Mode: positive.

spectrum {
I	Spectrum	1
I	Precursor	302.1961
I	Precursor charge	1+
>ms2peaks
83.050 [7] [C5H7O+],
86.024 [16] [C3H4NO2+],
86.097 [15] [C5H12N+],
95.050 [8] [C6H7O+],
95.086 [9] [C7H11+],
97.065 [14] [C6H9O+],
99.044 [23] [C5H7O2+],
99.081 [8] [C6H11O+],
109.065 [10] [C7H9O+],
111.081 [11] [C7H11O+],
112.112 [9] [C7H14N+],
115.075 [7] [C6H11O2+],
123.081 [9],
127.075 [16] [C7H11O2+],
127.112 [10] [C8H15O+],
132.029 [100] [C4H6NO4+],
132.102 [8] [C6H14NO2+],
137.060 [42] [C8H9O2+],
142.086 [30] [C7H12NO2+],
144.102 [11] [C7H14NO2+],
151.039 [10] [C8H7O3+],
151.075 [9] [C9H11O2+],
155.107 [8] [C9H15O2+],
158.117 [12] [C8H16NO2+],
163.112 [11] [C11H15O+],
181.049 [14],
181.122 [13] [C11H17O2+],
188.092 [60] [C8H14NO4+],
189.096 [7],
209.117 [7] [C12H17O3+],
249.148 [10] [C15H21O3+],
249.184 [10],
256.190 [24] [C14H26NO3+],
267.163 [11],
267.199 [12],
302.197 [11] [precursor]
}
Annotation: C15H28NO5+; most likely C15H27NO5 as [M+H]+. No structure assigned. Likely class: Carboxylic acids and derivatives. Eluted at 2.6 min.

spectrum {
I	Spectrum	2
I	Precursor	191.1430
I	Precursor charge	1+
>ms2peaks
79.055 [6] [C6H7+],
81.070 [8] [C6H9+],
91.055 [9] [C7H7+],
93.070 [13] [C7H9+],
95.050 [7] [C6H7O+],
95.086 [14] [C7H11+],
97.065 [5] [C6H9O+],
105.070 [35] [C8H9+],
107.086 [25] [C8H11+],
109.065 [11] [C7H9O+],
109.102 [20] [C8H13+],
119.086 [24] [C9H11+],
121.065 [6] [C8H9O+],
121.101 [15] [C9H13+],
123.081 [8],
131.086 [26] [C10H11+],
133.065 [27] [C9H9O+],
133.101 [100] [C10H13+],
134.105 [12],
135.080 [38] [C9H11O+],
135.117 [11] [C10H15+],
137.096 [9] [C9H13O+],
145.101 [17] [C11H13+],
147.081 [5] [C10H11O+],
147.117 [16] [C11H15+],
149.096 [15] [C10H13O+],
149.132 [18] [C11H17+],
158.109 [6],
161.060 [39],
163.111 [6] [C11H15O+],
173.097 [5],
173.132 [44] [C13H17+],
174.136 [7],
175.112 [6] [C12H15O+],
175.148 [8],
191.143 [73] [precursor]
}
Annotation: The ion is C13H19O+. Eluted at 2.6 min.
Possible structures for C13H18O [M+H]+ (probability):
  4-(2,6,6-trimethylcyclohex-2-en-1-ylidene)but-3-en-2-one, CC(=O)C=C=C1C(C)=CCCC1(C)C 0.11
  4-(2,4,4-trimethylcyclohexa-1,5-dien-1-yl)but-3-en-2-one, CC(=O)C=CC1=C(C)CC(C)(C)C=C1 0.04
  not listed 0.85

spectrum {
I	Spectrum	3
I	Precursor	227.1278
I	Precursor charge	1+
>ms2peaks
79.055 [7] [C6H7+],
81.070 [8] [C6H9+],
83.086 [6] [C6H11+],
85.065 [3] [C5H9O+],
93.070 [5] [C7H9+],
95.086 [3] [C7H11+],
97.102 [30] [C7H13+],
98.105 [3],
99.044 [5] [C5H7O2+],
99.081 [3] [C6H11O+],
101.060 [4] [C5H9O2+],
105.070 [2] [C8H9+],
107.086 [13] [C8H11+],
109.065 [2] [C7H9O+],
109.101 [19] [C8H13+],
111.081 [2] [C7H11O+],
121.101 [3] [C9H13+],
123.081 [7],
125.096 [49],
126.099 [5],
127.112 [4] [C8H15O+],
133.101 [5] [C10H13+],
135.080 [6] [C9H11O+],
143.106 [2] [C8H15O2+],
151.112 [8] [C10H15O+],
153.091 [5] [C9H13O2+],
163.112 [3] [C11H15O+],
168.138 [2],
171.101 [7] [C9H15O3+],
173.132 [3],
189.112 [25] [C9H17O4+],
190.115 [3],
191.106 [3] [C12H15O2+],
191.143 [3],
209.153 [8],
227.127 [100] [precursor]
}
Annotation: The ion is C12H19O4+. Eluted at 2.6 min.

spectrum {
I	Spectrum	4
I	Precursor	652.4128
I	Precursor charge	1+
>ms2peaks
87.045 [14] [C4H7O2+],
89.060 [100] [C4H9O2+],
90.064 [5],
107.070 [2],
131.070 [3] [C6H11O3+],
133.086 [71] [C6H13O3+],
134.089 [5],
177.112 [20] [C8H17O4+],
178.116 [3],
181.049 [6],
221.138 [3] [C10H21O5+],
267.157 [3],
369.224 [3],
447.345 [2],
635.387 [6] [C28H59O15+]
}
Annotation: [M+NH4]+ of C28H58O15. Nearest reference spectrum HO-PEG14-OH, OCCOCCOCCOCCOCCOCCOCCOCCOCCOCCOCCOCCOCCOCCO; the fit is partial, so an isomer is as likely. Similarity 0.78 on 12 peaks. Eluted at 2.6 min.

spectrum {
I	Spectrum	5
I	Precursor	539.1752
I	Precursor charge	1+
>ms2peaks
81.034 [2],
125.060 [4] [C7H9O2+],
140.047 [3],
151.039 [5] [C8H7O3+],
155.070 [4] [C8H11O3+],
179.070 [4],
181.049 [100] [C9H9O4+],
182.053 [10],
189.091 [3],
197.081 [12] [C10H13O4+],
199.060 [6] [C9H11O5+],
219.101 [17] [C13H15O3+],
325.091 [6] [C15H17O8+],
343.103 [2]
}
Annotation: C25H31O13+; most likely C25H30O13 as [M+H]+. No structure assigned. Likely class: Tannins. Eluted at 2.6 min.
Possible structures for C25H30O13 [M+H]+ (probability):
  COc1cc(C(=O)CCO)ccc1OC1OC(COC(=O)c2cc(OC)c(O)c(OC)c2)C(O)C(O)C1O (in silico) 0.09
  COc1cc(C(=O)CCOC2OC(COC(=O)c3cc(OC)c(O)c(OC)c3)C(O)C(O)C2O)ccc1O (in silico) 0.03
  not listed 0.88

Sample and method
Listed for the study as a whole: Homo sapiens, environmental samples
Mass spectrometer: Orbitrap (Q-Exactive)
Preparation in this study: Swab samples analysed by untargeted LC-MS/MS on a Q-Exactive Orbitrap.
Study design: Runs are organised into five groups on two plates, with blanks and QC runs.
Material: swab
